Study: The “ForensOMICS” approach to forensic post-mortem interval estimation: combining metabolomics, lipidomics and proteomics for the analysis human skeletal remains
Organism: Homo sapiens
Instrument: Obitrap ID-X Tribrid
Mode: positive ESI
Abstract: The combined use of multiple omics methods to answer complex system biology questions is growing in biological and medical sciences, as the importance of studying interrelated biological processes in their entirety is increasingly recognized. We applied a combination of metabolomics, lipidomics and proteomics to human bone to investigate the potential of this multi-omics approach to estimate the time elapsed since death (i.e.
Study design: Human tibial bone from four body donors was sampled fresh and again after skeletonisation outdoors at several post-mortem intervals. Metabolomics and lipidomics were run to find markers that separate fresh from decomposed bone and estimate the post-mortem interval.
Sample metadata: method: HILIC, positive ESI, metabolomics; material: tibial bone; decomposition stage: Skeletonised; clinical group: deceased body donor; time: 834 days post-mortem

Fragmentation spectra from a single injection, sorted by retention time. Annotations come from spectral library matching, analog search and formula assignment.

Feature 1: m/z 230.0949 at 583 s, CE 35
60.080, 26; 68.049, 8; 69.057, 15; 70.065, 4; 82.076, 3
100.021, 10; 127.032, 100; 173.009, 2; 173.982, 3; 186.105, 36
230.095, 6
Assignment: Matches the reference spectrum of Ergothioneine. Formula C9H15N3O2S, ion [M+H]+, structure C[N+](C)(C)C(Cc1c[nH]c(=S)[nH]1)C(=O)[O-].
Fragment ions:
- 60.080: C3H10N+ protonated trimethylamine
- 68.049: C4H6N+
- 100.021: C4H6NS+
- 127.032: C5H7N2S+
- 186.105: C8H16N3S+
- 230.095: C9H16N3O2S+ (precursor)

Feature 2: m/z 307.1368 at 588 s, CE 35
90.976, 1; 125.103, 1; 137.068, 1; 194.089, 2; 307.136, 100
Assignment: Ion formula C12H20N4NaO4+; adduct and structure open. Estimated probability 0.94.
Fragment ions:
- 125.103: C5H14N2Na+
- 137.068: C5H10N2NaO+
- 194.089: C7H13N3NaO2+
- 307.136: C12H20N4NaO4+ (precursor)

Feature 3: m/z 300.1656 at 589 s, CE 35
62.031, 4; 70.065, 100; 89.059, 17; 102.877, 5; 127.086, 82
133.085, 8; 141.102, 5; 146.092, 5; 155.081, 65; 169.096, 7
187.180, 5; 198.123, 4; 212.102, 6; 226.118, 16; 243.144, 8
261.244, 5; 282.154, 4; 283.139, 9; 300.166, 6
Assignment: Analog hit: H-Gly-Pro-Gly-NH2 | NCC(=O)N1CCCC1C(=O)NCC(N)=O | [M+H]+ | delta +71.0371 | +C3H5NO. That gives C12H21N5O4 ([M+H]+). Reads as an alanine-size residue added. Treat the relationship as a lead only.
Fragment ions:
- 70.065: C4H8N+
- 127.086: C6H11N2O+
- 141.102: C7H13N2O+
- 146.092: C5H12N3O2+
- 155.081: C7H11N2O2+
- 198.123: C9H16N3O2+
- 212.102: C9H14N3O3+
- 226.118: C10H16N3O3+
- 243.144: C10H19N4O3+
- 282.154: C12H20N5O3+
- 283.139: C12H19N4O4+
- 300.166: C12H22N5O4+ (precursor)
